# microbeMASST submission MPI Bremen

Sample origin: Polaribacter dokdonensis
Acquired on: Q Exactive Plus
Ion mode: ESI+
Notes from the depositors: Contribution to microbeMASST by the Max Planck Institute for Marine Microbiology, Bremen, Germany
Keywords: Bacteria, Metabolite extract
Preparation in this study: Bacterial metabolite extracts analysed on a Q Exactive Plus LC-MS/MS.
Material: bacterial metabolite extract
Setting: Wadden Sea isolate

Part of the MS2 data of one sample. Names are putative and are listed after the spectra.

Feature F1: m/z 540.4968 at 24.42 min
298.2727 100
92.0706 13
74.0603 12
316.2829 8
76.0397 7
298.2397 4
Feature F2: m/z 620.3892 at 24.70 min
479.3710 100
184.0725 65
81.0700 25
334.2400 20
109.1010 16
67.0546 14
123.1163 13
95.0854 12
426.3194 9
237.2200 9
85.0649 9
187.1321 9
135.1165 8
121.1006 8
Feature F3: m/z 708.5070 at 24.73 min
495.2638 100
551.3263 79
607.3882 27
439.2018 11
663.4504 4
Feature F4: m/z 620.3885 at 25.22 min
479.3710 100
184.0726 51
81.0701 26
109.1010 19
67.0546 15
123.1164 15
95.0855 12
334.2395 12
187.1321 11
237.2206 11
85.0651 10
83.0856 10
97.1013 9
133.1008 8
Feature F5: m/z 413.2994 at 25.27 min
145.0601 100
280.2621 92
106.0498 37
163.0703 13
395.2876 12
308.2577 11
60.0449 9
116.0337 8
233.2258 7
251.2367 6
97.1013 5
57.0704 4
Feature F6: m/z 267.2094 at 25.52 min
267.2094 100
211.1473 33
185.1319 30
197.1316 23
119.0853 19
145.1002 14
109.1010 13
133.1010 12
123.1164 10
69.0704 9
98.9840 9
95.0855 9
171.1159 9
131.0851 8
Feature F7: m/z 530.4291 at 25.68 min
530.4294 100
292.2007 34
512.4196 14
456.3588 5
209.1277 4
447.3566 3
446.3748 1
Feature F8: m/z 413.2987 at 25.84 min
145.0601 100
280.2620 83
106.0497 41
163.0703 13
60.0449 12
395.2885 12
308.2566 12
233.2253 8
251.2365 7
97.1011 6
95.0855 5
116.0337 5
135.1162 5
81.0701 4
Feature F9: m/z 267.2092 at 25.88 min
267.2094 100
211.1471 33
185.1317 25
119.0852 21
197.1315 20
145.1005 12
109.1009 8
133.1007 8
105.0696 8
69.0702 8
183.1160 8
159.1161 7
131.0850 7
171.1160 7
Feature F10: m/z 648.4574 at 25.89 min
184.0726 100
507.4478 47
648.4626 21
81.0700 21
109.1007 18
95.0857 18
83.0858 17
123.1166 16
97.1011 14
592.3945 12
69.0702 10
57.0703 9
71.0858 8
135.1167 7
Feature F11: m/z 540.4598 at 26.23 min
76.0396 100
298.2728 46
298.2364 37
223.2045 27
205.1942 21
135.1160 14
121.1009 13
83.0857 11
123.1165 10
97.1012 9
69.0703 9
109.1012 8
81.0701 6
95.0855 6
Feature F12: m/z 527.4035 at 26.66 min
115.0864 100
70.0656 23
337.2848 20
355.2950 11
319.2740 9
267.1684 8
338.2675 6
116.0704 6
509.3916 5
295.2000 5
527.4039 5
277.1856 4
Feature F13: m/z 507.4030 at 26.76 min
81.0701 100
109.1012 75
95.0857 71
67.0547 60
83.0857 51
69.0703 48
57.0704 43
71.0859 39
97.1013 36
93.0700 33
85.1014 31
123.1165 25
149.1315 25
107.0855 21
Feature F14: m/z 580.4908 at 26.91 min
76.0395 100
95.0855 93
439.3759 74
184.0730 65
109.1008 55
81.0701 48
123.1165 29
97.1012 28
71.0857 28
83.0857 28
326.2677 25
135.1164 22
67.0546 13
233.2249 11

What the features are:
F1 (540.4968): Ion formula C33H66NO4+; adduct and structure open.
Peaks: m/z 74.0603 C3H8NO+; m/z 76.0397 C2H6NO2+; m/z 92.0706 C3H10NO2+; m/z 298.2727 C18H36NO2+
F2 (620.3892): Ion formula C31H59NO9P+; adduct and structure open. Likely class: Glycerophospholipids.
Peaks: m/z 67.0546 C5H7+; m/z 81.0700 C6H9+; m/z 85.0649 C5H9O+; m/z 95.0854 C7H11+; m/z 109.1010 C8H13+; m/z 121.1006 C9H13+; m/z 123.1163 C9H15+; m/z 135.1165 C10H15+; m/z 184.0725 C5H15NO4P+; m/z 187.1321 C10H19O3+; m/z 237.2200 C16H29O+; m/z 426.3194 C24H44NO5+; m/z 479.3710 C29H51O5+
F3 (708.5070): No confident match or formula.
F4 (620.3885): Ion formula C31H59NO9P+; adduct and structure open. Likely class: Glycerophospholipids.
Peaks: m/z 67.0546 C5H7+; m/z 81.0701 C6H9+; m/z 83.0856 C6H11+; m/z 85.0651 C5H9O+; m/z 95.0855 C7H11+; m/z 97.1013 C7H13+; m/z 109.1010 C8H13+; m/z 123.1164 C9H15+; m/z 133.1008 C10H13+; m/z 184.0726 C5H15NO4P+; m/z 187.1321 C10H19O3+; m/z 237.2206 C16H29O+; m/z 479.3710 C29H51O5+
F5 (413.2994): Ion formula C22H41N2O5+; adduct and structure open. Likely class: Carboxylic acids and derivatives.
Peaks: m/z 60.0449 C2H6NO+; m/z 97.1013 C7H13+; m/z 106.0498 C3H8NO3+; m/z 116.0337 C4H6NO3+; m/z 145.0601 C5H9N2O3+; m/z 163.0703 C5H11N2O4+; m/z 233.2258 C17H29+; m/z 251.2367 C17H31O+; m/z 280.2621 C18H34NO+; m/z 308.2577 C19H34NO2+
F6 (267.2094): Ion formula C20H27+; adduct and structure open.
Peaks: m/z 69.0704 C5H9+; m/z 95.0855 C7H11+; m/z 109.1010 C8H13+; m/z 119.0853 C9H11+; m/z 123.1164 C9H15+; m/z 131.0851 C10H11+; m/z 133.1010 C10H13+; m/z 145.1002 C11H13+; m/z 171.1159 C13H15+ loss of C7H12; m/z 185.1319 C14H17+ loss of C6H10; m/z 197.1316 C15H17+ loss of C5H10; m/z 211.1473 C16H19+ loss of C4H8; m/z 267.2094 precursor
F7 (530.4291): Ion C32H56N3O3+, likely [M+H]+ of C32H55N3O3; structure open.
Peaks: m/z 209.1277 C11H17N2O2+; m/z 292.2007 C16H26N3O2+; m/z 447.3566 C27H47N2O3+ loss of C5H9N; m/z 456.3588 C28H46N3O2+ loss of C4H10O; m/z 512.4196 C32H54N3O2+ loss of H2O; m/z 530.4294 precursor
Ranked candidates for C32H55N3O3 [M+H]+: CCCCCCCCCCCCCCCC(=O)Nc1cc(NC(=O)C(C)(C)C)cc(NC(=O)C(C)(C)C)c1 (in silico): 0.17; not listed: 0.83
F8 (413.2987): Ion formula C22H41N2O5+; adduct and structure open. Likely class: Carboxylic acids and derivatives.
Peaks: m/z 60.0449 C2H6NO+; m/z 95.0855 C7H11+; m/z 97.1011 C7H13+; m/z 106.0497 C3H8NO3+; m/z 116.0337 C4H6NO3+; m/z 135.1162 C10H15+; m/z 145.0601 C5H9N2O3+; m/z 163.0703 C5H11N2O4+; m/z 233.2253 C17H29+; m/z 251.2365 C17H31O+; m/z 280.2620 C18H34NO+; m/z 395.2885 C22H39N2O4+ loss of H2O
F9 (267.2092): Ion formula C20H27+; adduct and structure open.
Peaks: m/z 69.0702 C5H9+; m/z 105.0696 C8H9+; m/z 109.1009 C8H13+; m/z 119.0852 C9H11+; m/z 131.0850 C10H11+; m/z 133.1007 C10H13+; m/z 145.1005 C11H13+; m/z 159.1161 C12H15+; m/z 171.1160 C13H15+ loss of C7H12; m/z 183.1160 C14H15+ loss of C6H12; m/z 185.1317 C14H17+ loss of C6H10; m/z 197.1315 C15H17+ loss of C5H10; m/z 211.1471 C16H19+ loss of C4H8; m/z 267.2094 precursor
F10 (648.4574): Level 3: PC 26:1 | C34H66NO8P | [M+H]+. Sum composition; the individual chains are not resolved.
Peaks: m/z 57.0703 C4H9+; m/z 69.0702 C5H9+; m/z 71.0858 C5H11+; m/z 81.0700 C6H9+; m/z 83.0858 C6H11+; m/z 95.0857 C7H11+; m/z 97.1011 C7H13+; m/z 109.1007 C8H13+; m/z 123.1166 C9H15+; m/z 135.1167 C10H15+; m/z 184.0726 C5H15NO4P+; m/z 592.3945 C30H59NO8P+ loss of C4H8; m/z 648.4626 precursor
F11 (540.4598): Ion formula C32H62NO5+; adduct and structure open. Likely class: Carboxylic acids and derivatives.
Peaks: m/z 69.0703 C5H9+; m/z 76.0396 C2H6NO2+; m/z 81.0701 C6H9+; m/z 83.0857 C6H11+; m/z 95.0855 C7H11+; m/z 97.1012 C7H13+; m/z 109.1012 C8H13+; m/z 121.1009 C9H13+; m/z 123.1165 C9H15+; m/z 135.1160 C10H15+; m/z 205.1942 C15H25+; m/z 223.2045 C15H27O+; m/z 298.2364 C17H32NO3+; m/z 298.2728 C18H36NO2+
F12 (527.4035): Ion C29H55N2O6+, likely [M+H]+ of C29H54N2O6; structure open. Likely class: Carboxylic acids and derivatives.
Peaks: m/z 70.0656 C4H8N+; m/z 115.0864 C5H11N2O+; m/z 116.0704 C5H10NO2+; m/z 319.2740 C20H35N2O+; m/z 337.2848 C20H37N2O2+; m/z 338.2675 C20H36NO3+; m/z 355.2950 C20H39N2O3+; m/z 527.4039 precursor
F13 (507.4030): Ion formula probably C31H55O5+.
Peaks: m/z 57.0704 C4H9+; m/z 67.0547 C5H7+; m/z 69.0703 C5H9+; m/z 71.0859 C5H11+; m/z 81.0701 C6H9+; m/z 83.0857 C6H11+; m/z 85.1014 C6H13+; m/z 93.0700 C7H9+; m/z 95.0857 C7H11+; m/z 97.1013 C7H13+; m/z 107.0855 C8H11+; m/z 109.1012 C8H13+; m/z 123.1165 C9H15+; m/z 149.1315 C11H17+
F14 (580.4908): Formula only (level 4): ion C35H66NO5+; adduct uncertain.
Peaks: m/z 67.0546 C5H7+; m/z 71.0857 C5H11+; m/z 81.0701 C6H9+; m/z 83.0857 C6H11+; m/z 95.0855 C7H11+; m/z 97.1012 C7H13+; m/z 109.1008 C8H13+; m/z 123.1165 C9H15+; m/z 135.1164 C10H15+; m/z 184.0730 C9H12O4+•; m/z 326.2677 C19H36NO3+; m/z 439.3759 C27H51O4+
